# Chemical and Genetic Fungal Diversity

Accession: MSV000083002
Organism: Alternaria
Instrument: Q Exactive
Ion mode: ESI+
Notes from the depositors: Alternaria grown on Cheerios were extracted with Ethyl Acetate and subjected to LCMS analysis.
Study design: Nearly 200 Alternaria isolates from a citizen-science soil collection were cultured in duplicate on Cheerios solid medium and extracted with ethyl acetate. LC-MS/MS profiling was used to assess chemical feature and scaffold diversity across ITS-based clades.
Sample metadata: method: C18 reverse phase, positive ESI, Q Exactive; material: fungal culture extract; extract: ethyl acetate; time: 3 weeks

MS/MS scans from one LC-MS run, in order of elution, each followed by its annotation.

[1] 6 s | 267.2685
strong (>30%): 57.0702 [C4H9+] 95.0856 [C7H11+ (C11H24O lost)] 71.0856 [C5H11+ (C13H24O lost)] 81.0699 [C6H9+ (C12H26O lost)] 85.1012 [C6H13+ (C12H22O lost)] 109.1012 [C8H13+ (C10H22O lost)] 67.0544 [C5H7+] 69.0700 [C5H9+ (C13H26O lost)] 83.0856 [C6H11+ (C12H24O lost)] 97.1013 [C7H13+ (C11H22O lost)]
medium (5-30%): 55.0545 [C4H7+] 123.1169 [C9H15+ (C9H20O lost)] 111.1169 [C8H15+ (C10H20O lost)] 248.2457
Call: Likely formula C18H34O ([M+H]+, ion C18H35O+). (p = 0.70).
Structure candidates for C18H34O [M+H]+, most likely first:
- octadec-1-yn-3-ol, C#CC(O)CCCCCCCCCCCCCCC (0.05)
- octadec-1-en-5-one, C=CCCC(=O)CCCCCCCCCCCCC (0.05)
- octadec-17-en-6-one, C=CCCCCCCCCCCC(=O)CCCCC (0.04)
- something else (0.86)

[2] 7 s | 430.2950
strong (>30%): 214.1075 [C10H16NO4+] 412.2846 [C26H38NO3+ (H2O lost)] 430.2958 [precursor] 170.1176 [C9H16NO2+]
medium (5-30%): 182.1177 [C10H16NO2+] 161.1326 [C12H17+] 413.2887 271.2060 358.2374 [C22H32NO3+ (C4H8O lost)] 394.2741 [C26H36NO2+ (2 H2O lost)] 340.2266 [C22H30NO2+ (C4H10O2 lost)] 196.1337 [C11H18NO2+] 215.1106 163.1483 [C12H19+]
Call: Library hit: CCC(C)c1c(O)c(C(=O)C2C3C(C)CC(C)CC3C=CC2C2(C)OC2C)c(O)n1C; C26H39NO4; [M+H]+.

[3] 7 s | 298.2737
strong (>30%): 57.0702 [C4H9+] 71.0856 [C5H11+] 257.2475 [C16H33O2+ (C2H3N lost)] 95.0855 [C7H11+] 81.0700 [C6H9+] 83.0856 [C6H11+] 69.0700 [C5H9+] 85.1012 [C6H13+] 97.1012 [C7H13+] 109.1013 [C8H13+ (C10H23NO2 lost)]
medium (5-30%): 67.0544 [C5H7+] 55.0546 [C4H7+] 121.1011 239.2368 [C16H31O+ (C2H5NO lost)]
Call: Composition C18H36NO2+; not identified further. (p = 1.00)

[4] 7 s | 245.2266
strong (>30%): 245.2265 [precursor]
medium (5-30%): 133.1012 [C10H13+ (C8H16 lost)] 161.1325 [C12H17+ (C6H12 lost)] 147.1168 [C11H15+ (C7H14 lost)] 175.1482 [C13H19+ (C5H10 lost)] 81.0699 [C6H9+ (C12H20 lost)] 121.1013 95.0855 [C7H11+ (C11H18 lost)] 119.0856 [C9H11+ (C9H18 lost)] 149.1326 [C11H17+ (C7H12 lost)] 163.1481 [C12H19+ (C6H10 lost)] 105.0700 [C8H9+ (C10H20 lost)] 135.1169 [C10H15+ (C8H14 lost)] 109.1013 [C8H13+ (C10H16 lost)]
Call: The ion is best explained as C18H29+.

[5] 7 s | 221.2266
strong (>30%): 95.0856 [C7H11+ (C9H18 lost)] 81.0700 [C6H9+ (C10H20 lost)] 109.1012 [C8H13+ (C8H16 lost)] 175.0754 67.0544 [C5H7+ (C11H22 lost)]
medium (5-30%): 123.1169 [C9H15+ (C7H14 lost)] 83.0855 [C6H11+ (C10H18 lost)] 69.0700 [C5H9+ (C11H20 lost)] 203.0703 57.0702 [C4H9+ (C12H20 lost)] 221.2260 [precursor] 165.0912 193.0495 193.0865
Call: Composition C16H29+; not identified further. (p = 0.99).
Structure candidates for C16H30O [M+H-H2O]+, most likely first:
- hexadeca-1,3-dien-6-ol, C=CC=CCC(O)CCCCCCCCCC (0.05)
- something else (0.95)

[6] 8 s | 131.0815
strong (>30%): 131.0811 [precursor] 85.0761 [C4H9N2+ (CH2O2 lost)] 90.0550 [C3H8NO2+ (C2H3N lost)] 114.0550 [C5H8NO2+ (NH3 lost)]
medium (5-30%): 85.0285 [C4H5O2+ (CH6N2 lost)] 103.0543 86.0965 86.0601 [C4H8NO+ (CH3NO lost)] 95.0856 69.0700 89.0598 [C4H9O2+ (CH2N2 lost)] 74.0237 [C2H4NO2+ (C3H7N lost)] 57.0339 [C3H5O+ (C2H6N2O lost)] 125.9613
Call: Composition C5H11N2O2+; not identified further. (p = 1.00)

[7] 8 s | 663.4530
strong (>30%): 495.2658 [C30H40O4P+ (C12H24 lost)] 439.2030 [C26H32O4P+] 551.3290 [C34H48O4P+ (C8H16 lost)] 383.1407 [C22H24O4P+]
medium (5-30%): 607.3910 [C38H56O4P+ (C4H8 lost)] 496.2695 327.0772 [C18H16O4P+] 57.0702 440.2064 663.4542 [precursor] 608.3963 552.3320 384.1414
Call: C42H63O4P, seen as [M+H]+. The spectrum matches Tris(2,4-di-tert-butylphenyl)phosphate, CC(C)(C)c1cc(C(C)(C)C)ccc1OP(=O)(Oc1ccc(C(C)(C)C)cc1C(C)(C)C)Oc1ccc(C(C)(C)C)cc1C(C)(C)C (MSI level 2).

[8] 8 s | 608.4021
strong (>30%): 194.1177 [C11H16NO2+] 453.3069 [C23H41N4O5+ (C8H13NO2 lost)] 481.3018 [C24H41N4O6+ (C7H13NO lost)] 114.0550 [C5H8NO2+] 608.4023 [precursor] 157.0973 [C7H13N2O2+]
medium (5-30%): 58.0654 [C3H8N+] 100.1121 [C6H14N+] 368.2547 [C19H34N3O4+] 271.1643 212.1284 [C11H18NO3+] 86.0600 [C4H8NO+] 175.1079 [C7H15N2O3+] 213.1601 [C11H21N2O2+]
Call: Likely formula C31H53N5O7 ([M+H]+, ion C31H54N5O7+). (p = 1.00).
Structure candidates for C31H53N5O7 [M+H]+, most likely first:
- CCC(C)C1NC(=O)C2CCCN2C(=O)C(C(C)CC)OC(=O)CCNC(=O)C(C)N(C)C(=O)C(C(C)CC)N(C)C1=O (0.07)
- CCC(C)C1N=C(O)C2CCCN2C(=O)C(CC(C)C)OC(=O)CCN=C(O)C(C)N(C)C(=O)C(C(C)CC)N(C)C1=O (0.06)
- something else (0.87)

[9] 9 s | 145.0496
strong (>30%): 99.0441 [C5H7O2+ (CH2O2 lost)] 145.0501 [precursor] 121.9662 85.0283 [C4H5O2+ (C2H4O2 lost)] 118.0652 118.9675 117.0700 83.0129 [C4H3O2+ (C2H6O2 lost)] 89.0598 [C4H9O2+ (C2O2 lost)] 71.0492 [C4H7O+ (C2H2O3 lost)] 127.0391 [C6H7O3+ (H2O lost)] 122.0194
medium (5-30%): 69.0337 [C4H5O+ (C2H4O3 lost)] 119.9751
Call: Composition C6H9O4+; not identified further. (p = 0.98)

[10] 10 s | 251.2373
strong (>30%): 251.2370 [precursor] 81.0700 [C6H9+ (C11H22O lost)] 95.0856 [C7H11+ (C10H20O lost)] 233.0805 121.1013 83.0856 [C6H11+ (C11H20O lost)] 205.0853 135.1170 [C10H15+ (C7H16O lost)] 233.2265 [C17H29+ (H2O lost)] 67.0545 [C5H7+ (C12H24O lost)] 69.0700 [C5H9+ (C12H22O lost)] 109.1013 [C8H13+ (C9H18O lost)] 107.0855 [C8H11+ (C9H20O lost)] 93.0699 [C7H9+ (C10H22O lost)]
Call: Composition C17H31O+; not identified further. (p = 1.00)

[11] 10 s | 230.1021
strong (>30%): 109.1013 [C8H13+ (C2H3NO5 lost)] 57.0702 [C4H9+ (C6H7NO5 lost)] 67.0544 [C5H7+ (C5H9NO5 lost)] 117.9596 135.9702 95.0855 [C7H11+ (C3H5NO5 lost)] 71.0855 [C5H11+ (C5H5NO5 lost)] 168.0655 [C8H10NO3+ (C2H6O2 lost)] 81.0699 [C6H9+ (C4H7NO5 lost)] 170.0815 [C8H12NO3+ (C2H4O2 lost)] 184.0968 [C9H14NO3+ (CH2O2 lost)] 201.0911 69.0700 [C5H9+ (C5H7NO5 lost)]
medium (5-30%): 89.0597 [C4H9O2+ (C6H7NO3 lost)]
Call: Composition C10H16NO5+; not identified further. (p = 0.97)

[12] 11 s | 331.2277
strong (>30%): 331.2269 [precursor] 71.0857 [C5H11+] 109.1014 [C8H13+] 95.0856 [C7H11+] 57.0702 [C4H9+] 313.2173 [C21H29O2+ (H2O lost)] 313.2731
medium (5-30%): 81.0700 [C6H9+] 107.0857 [C8H11+] 121.1011 295.2046 85.1013 [C6H13+] 191.1795 [C14H23+ (C7H8O3 lost)] 95.0493 [C6H7O+]
Call: Composition C21H31O3+; not identified further. Class: Prenol lipids. (p = 1.00)

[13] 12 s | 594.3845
strong (>30%): 194.1177 [C11H16NO2+] 453.3062 [C23H41N4O5+ (C7H11NO2 lost)] 114.0550 [C5H8NO2+] 594.3860 [precursor] 157.0975 [C7H13N2O2+] 481.3029 [C24H41N4O6+ (C6H11NO lost)] 439.2894
medium (5-30%): 58.0655 [C3H8N+] 467.2872 86.0600 [C4H8NO+] 482.3048 271.1657 [C13H23N2O4+] 368.2563 212.1290 [C11H18NO3+]
Call: C30H51N5O7, [M+H]+: Destruxin B or an isomer (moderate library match). CCC(C)C1NC(=O)C2CCCN2C(=O)C(CC(C)C)OC(=O)CCNC(=O)C(C)N(C)C(=O)C(C(C)C)N(C)C1=O

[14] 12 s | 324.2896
strong (>30%): 276.9956 62.0603 [C2H8NO+] 165.0659
medium (5-30%): 95.0856 [C7H11+] 276.0018 324.2893 [precursor] 81.0699 [C6H9+] 259.9923 109.1013 [C8H13+] 69.0701 [C5H9+] 57.0702 [C4H9+] 97.1011 [C7H13+] 243.0021 83.0857 [C6H11+]
Call: Fragments are those of a N-acylethanolamine. Mass fits NAE 18:2, C20H37NO2, as [M+H]+. The chain is known only by its carbons and double bonds.

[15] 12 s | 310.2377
strong (>30%): 310.2376 [precursor] 81.0699 [C6H9+] 292.2273 [C18H30NO2+ (H2O lost)]
medium (5-30%): 67.0543 [C5H7+] 95.0856 [C7H11+] 83.0855 [C6H11+] 69.0700 [C5H9+] 97.1012 [C7H13+] 109.1013 [C8H13+] 71.0856 [C5H11+] 57.0702 [C4H9+] 293.2094 93.0701 [C7H9+] 135.1169 [C10H15+ (C8H17NO3 lost)]
Call: Composition C18H32NO3+; not identified further. (p = 1.00)

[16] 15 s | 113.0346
strong (>30%): 113.0345 [precursor]
medium (5-30%): 70.0288 [C3H4NO+ (HNCO lost)] 96.0080 [C4H2NO2+ (NH3 lost)] 95.0240 [C4H3N2O+ (H2O lost)]
weak (<5%): 69.0336 67.0544 84.0150 70.0651 68.0496 72.9371 96.0808 95.0492 71.0492
Call: Neutral formula C4H4N2O2 ([M+H]+); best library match Uracil, SMILES O=c1cc[nH]c(=O)[nH]1.

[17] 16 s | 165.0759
strong (>30%): 69.0336 [C4H5O+ (C2H8O4 lost)] 74.0237 85.0284 [C4H5O2+ (C2H8O3 lost)] 83.0491 [C5H7O+ (CH6O4 lost)]
medium (5-30%): 165.0765 [precursor] 99.0441 [C5H7O2+ (CH6O3 lost)] 111.0441 [C6H7O2+ (3 H2O lost)] 147.0651 [C6H11O4+ (H2O lost)] 129.0546 [C6H9O3+ (2 H2O lost)] 57.0338 [C3H5O+ (C3H8O4 lost)] 75.0263 123.0442 61.0287 [C2H5O2+ (C4H8O3 lost)] 56.0498
Call: Composition C6H13O5+; not identified further. (p = 1.00).
Structure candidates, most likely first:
- Mannitol, OCC(O)C(O)C(O)C(O)CO as [M+H-H2O]+ (0.09)
- 1,5-anhydro-glucitol, OCC1OCC(O)C(O)C1O as [M+H]+ (0.09)
- 2-[(1R)-1,2-dihydroxyethyl]oxolane-3,4-diol, OCC(O)C1OCC(O)C1O as [M+H]+ (0.07)
- 3,4,5-trihydroxy-2-(hydroxymethyl)pentanal, O=CC(CO)C(O)C(O)CO as [M+H]+ (0.05)
- something else (0.70)

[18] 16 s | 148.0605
strong (>30%): 84.0444 [C4H6NO+ (CH2O2 + H2O lost)] 130.0499 [C5H8NO3+ (H2O lost)] 102.0550 [C4H8NO2+ (CH2O2 lost)]
medium (5-30%): 148.0604 [precursor] 84.0808
weak (<5%): 85.0477
Call: [M+H]+, C5H9NO4, NC(CCC(=O)O)C(=O)O, glutamic acid [level 2]

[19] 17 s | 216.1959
strong (>30%): 216.1958 [precursor] 116.1070 [C6H14NO+ (C6H12O lost)]
medium (5-30%): 76.0757 [C3H10NO+ (C9H16O lost)]
weak (<5%): 198.1489 85.0647 [C5H9O+ (C7H17NO lost)] 139.0727 123.1167 [C9H15+ (C3H11NO2 lost)]
Call: Likely formula C12H25NO2 ([M+H]+, ion C12H26NO2+). (p = 0.98).
Structure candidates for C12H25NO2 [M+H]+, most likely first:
- 1-(2-hydroxypropyl)-2,2,6,6-tetramethylpiperidin-4-ol, CC(O)CN1C(C)(C)CC(O)CC1(C)C (0.30)
- 1-(3-hydroxypropyl)-2,2,6,6-tetramethylpiperidin-4-ol, CC1(C)CC(O)CC(C)(C)N1CCCO (in silico) (0.08)
- 1-(2-methoxyethyl)-2,2,6,6-tetramethylpiperidin-4-ol, COCCN1C(C)(C)CC(O)CC1(C)C (0.04)
- something else (0.58)

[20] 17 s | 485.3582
strong (>30%): 485.3582 [precursor] 184.1696 [C11H22NO+] 102.0913 [C5H12NO+] 303.0324
medium (5-30%): 302.1960 [C15H28NO5+ (C11H21NO lost)] 385.2693 [C20H37N2O5+ (C6H12O lost)] 84.0808 [C5H10N+] 304.0339 123.1168 [C9H15+] 128.1070 [C7H14NO+]
weak (<5%): 185.1730 202.1074 [C9H16NO4+]
Call: Likely formula C26H48N2O6 ([M+H]+, ion C26H49N2O6+). (p = 0.99).
Structure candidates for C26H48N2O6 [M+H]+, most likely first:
- CC1(C)CC(OC(=O)CCC(=O)OC2CC(C)(C)N(CCO)C(C)(C)C2)CC(C)(C)N1CCO (0.31)
- CC1(C)CC(O)CC(C)(C)N1CCOC(=O)CCC(=O)OCCN1C(C)(C)CC(O)CC1(C)C (in silico) (0.05)
- CCON1C(C)(C)CC(OC(=O)CCC(=O)OC2CC(C)(C)N(OCC)C(C)(C)C2)CC1(C)C (0.04)
- CC(O)N1C(C)(C)CC(OC(=O)CCC(=O)OC2CC(C)(C)N(C(C)O)C(C)(C)C2)CC1(C)C (0.03)
- something else (0.57)

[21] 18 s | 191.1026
strong (>30%): 62.0603 [C2H8NO+ (C5H7NO3 lost)] 174.0760 [C7H12NO4+ (NH3 lost)] 174.0550 128.0706 [C6H10NO2+ (CH5NO2 lost)] 105.9630 84.0444 [C4H6NO+ (C3H9NO3 lost)]
medium (5-30%): 130.0499 [C5H8NO3+ (C2H7NO lost)] 191.1030 [precursor] 173.0922 [C7H13N2O3+ (H2O lost)] 74.0601 [C3H8NO+ (C4H7NO3 lost)] 167.9632 134.0448 [C4H8NO4+ (C3H7N lost)] 149.9524 120.0655 [C4H10NO3+ (C3H5NO lost)]
Call: Likely formula C7H14N2O4 ([M+H]+, ion C7H15N2O4+). Class: Carboxylic acids and derivatives. (p = 0.99).
Structure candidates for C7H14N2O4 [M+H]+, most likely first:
- n5-(2-hydroxyethyl)-l-glutamine, NC(CCC(=O)NCCO)C(=O)O (0.23)
- 2-amino-5-(2-aminoethoxy)-5-oxopentanoic acid, NCCOC(=O)CCC(N)C(=O)O (0.09)
- something else (0.68)

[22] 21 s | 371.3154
strong (>30%): 147.0652 [C6H11O4+] 129.0546 [C6H9O3+] 101.0598 [C5H9O2+] 111.0441 [C6H7O2+]
medium (5-30%): 71.0856 [C5H11+] 57.0702 [C4H9+] 136.0619 142.9483 83.0493
weak (<5%): 97.0286 55.0546 [C4H7+] 73.0284 148.0686 255.0163
Call: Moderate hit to Di(2-ethylhexyl) adipate, C(CC)CC(CC)COC(=O)CCCCC(=O)OCC(CC)CCCC; C22H42O4 as [M+H]+. The formula is firmer than the structure.

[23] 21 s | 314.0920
strong (>30%): 136.0619 [C5H6N5+ protonated adenine] 97.0285 [C5H5O2+]
medium (5-30%): 314.0905 [precursor] 296.0806
weak (<5%): 149.0598 164.0566 [C6H6N5O+ (C5H10O3S lost)]
Call: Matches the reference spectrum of 5'-Deoxy-5'-(methylsulfinyl)adenosine. Formula C11H15N5O4S, ion [M+H]+, structure CS(=O)CC1OC(n2cnc3c(N)ncnc32)C(O)C1O. Belongs to Nucleosides, nucleotides, and analogues / 5'-deoxyribonucleosides.

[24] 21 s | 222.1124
strong (>30%): 222.1126 [precursor] 178.1228 [C11H16NO+ (CO2 lost)] 119.0493 [C8H7O+ (C4H9NO2 lost)] 58.0654
medium (5-30%): 149.0234 [C8H5O3+ (C4H11N lost)] 122.0545 163.0388 [C9H7O3+ (C3H9N lost)] 135.0441 [C8H7O2+ (C4H9NO lost)] 91.0543 [C7H7+ (C5H9NO3 lost)] 181.0858 [C10H13O3+ (C2H3N lost)] 133.0319 82.0232 138.0552
weak (<5%): 205.0845
Call: Composition C12H16NO3+; not identified further. (p = 1.00)

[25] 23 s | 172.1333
strong (>30%): 154.1227 [C9H16NO+ (H2O lost)] 172.1332 [precursor]
medium (5-30%): 109.1012 [C8H13+ (CH5NO2 lost)] 86.0964 [C5H12N+ (C4H6O2 lost)] 137.0962 [C9H13O+ (H2O + NH3 lost)] 146.9614 136.1121 [C9H14N+ (2 H2O lost)] 96.0808 [C6H10N+ (C3H8O2 lost)] 155.1066 [C9H15O2+ (NH3 lost)] 128.9508 95.0856 [C7H11+ (C2H7NO2 lost)] 67.0544 [C5H7+ (C4H11NO2 lost)] 89.0710 93.0699 [C7H9+ (C2H9NO2 lost)]
Call: Likely formula C9H17NO2 ([M+H]+, ion C9H18NO2+). (p = 0.90).
Structure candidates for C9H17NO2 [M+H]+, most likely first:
- gabapentin, NCC1(CC(=O)O)CCCCC1 (0.14)
- 5-amino-7-methyloctane-2,6-dione, CC(=O)CCC(N)C(=O)C(C)C (0.04)
- something else (0.82)

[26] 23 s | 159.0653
strong (>30%): 111.0441 [C6H7O2+ (CH4O2 lost)] 113.9637 113.0597 [C6H9O2+ (CH2O2 lost)] 131.9743 141.0547 [C7H9O3+ (H2O lost)] 99.0441 [C5H7O2+ (C2H4O2 lost)] 123.0441 [C7H7O2+ (2 H2O lost)]
medium (5-30%): 83.0492 [C5H7O+ (C2H4O3 lost)] 95.0492 [C6H7O+ (CH2O2 + H2O lost)] 95.0855 67.0544 [C5H7+ (C2H4O4 lost)] 159.0652 [precursor] 71.0492 [C4H7O+ (C3H4O3 lost)] 69.0336 [C4H5O+ (C3H6O3 lost)]
Call: Composition C7H11O4+; not identified further. (p = 1.00)

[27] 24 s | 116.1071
strong (>30%): 116.1070 [precursor]
medium (5-30%): 57.0338 [C3H5O+ (C3H9N lost)] 57.0702 [C4H9+ (C2H5NO lost)] 70.0652 [C4H8N+ (C2H6O lost)] 98.0601 71.0492 [C4H7O+ (C2H7N lost)] 84.0445 56.0498 [C3H6N+ (C3H8O lost)] 55.0546 [C4H7+ (C2H7NO lost)] 99.0441 88.0757 [C4H10NO+ (C2H4 lost)] 69.0337 74.0601 [C3H8NO+ (C3H6 lost)] 81.0700 [C6H9+ (H2O + NH3 lost)]
Call: Composition C6H14NO+; not identified further. May be an in-source fragment. (p = 1.00)

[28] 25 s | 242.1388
strong (>30%): 224.1282 [C12H18NO3+ (H2O lost)] 242.1387 [precursor] 197.0809 [C10H13O4+ (C2H7N lost)] 127.0502 135.0441
medium (5-30%): 128.0707 174.0761 [C7H12NO4+ (C5H8 lost)] 138.0550 178.1224 [C11H16NO+ (CH2O2 + H2O lost)] 193.1387 196.1339 [C11H18NO2+ (CH2O2 lost)] 81.0700 [C6H9+ (C6H11NO4 lost)] 200.1186 102.0916
Call: Composition C12H20NO4+; not identified further. (p = 0.96)

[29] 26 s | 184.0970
strong (>30%): 184.0968 [precursor] 139.0754 [C8H11O2+ (CH3NO lost)]
medium (5-30%): 125.0598 [C7H9O2+ (C2H5NO lost)] 167.0701 [C9H11O3+ (NH3 lost)] 166.0498 166.0861 [C9H12NO2+ (H2O lost)] 148.0756 [C9H10NO+ (2 H2O lost)] 151.0727 121.1012 81.0699 [C6H9+ (C3H5NO3 lost)] 152.1070 102.0914 [C5H12NO+ (C4H2O2 lost)]
weak (<5%): 157.0859 [C8H13O3+ (HCN lost)] 167.1063
Call: Composition C9H14NO3+; not identified further. (p = 0.91)

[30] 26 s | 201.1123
strong (>30%): 165.0910 [C10H13O2+ (2 H2O lost)] 201.1119 [precursor] 183.1018 [C10H15O3+ (H2O lost)] 79.0543 [C6H7+ (C4H10O4 lost)] 137.0962 [C9H13O+ (CH2O2 + H2O lost)] 147.0804 [C10H11O+ (3 H2O lost)] 119.0856 [C9H11+ (CH6O4 lost)]
medium (5-30%): 93.0699 [C7H9+ (C3H8O4 lost)] 121.1012 123.0441 [C7H7O2+ (C3H10O2 lost)] 109.1012 [C8H13+ (C2H4O4 lost)] 102.0914 139.0732 121.0648 [C8H9O+ (C2H8O3 lost)]
Call: Composition C10H17O4+; not identified further. (p = 1.00)

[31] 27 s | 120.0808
strong (>30%): 120.0809 [precursor]
medium (5-30%): 103.0543 [C8H7+ (NH3 lost)] 92.0495 [C6H6N+ (C2H4 lost)] 93.0700 [C7H9+ (HCN lost)] 91.0543 [C7H7+ (CH3N lost)]
weak (<5%): 65.0388 [C5H5+ (C3H5N lost)] 79.0543 [C6H7+ (C2H3N lost)] 95.0490 93.0337 105.0700 53.0389 [C4H5+ (C4H5N lost)] 104.0577
Call: Composition C8H10N+; not identified further. (p = 1.00)

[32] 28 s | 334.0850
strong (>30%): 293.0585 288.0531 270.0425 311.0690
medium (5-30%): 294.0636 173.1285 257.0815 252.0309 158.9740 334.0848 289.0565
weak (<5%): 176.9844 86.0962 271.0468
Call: No confident match or formula.

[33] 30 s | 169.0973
strong (>30%): 169.0973 [precursor] 151.0867 [C8H11N2O+ (H2O lost)] 126.0551 [C6H8NO2+ (C2H5N lost)]
medium (5-30%): 70.0653 [C4H8N+ (C4H5NO2 lost)] 151.0744 141.0548 123.0805 109.0285 [C6H5O2+ (C2H8N2 lost)] 146.9617 109.0649 [C7H9O+ (CH4N2O lost)] 133.0759 [C8H9N2+ (2 H2O lost)] 81.0700 [C6H9+ (C2H4N2O2 lost)] 128.9508 113.9638
Call: Composition C8H13N2O2+; not identified further. (p = 0.96)
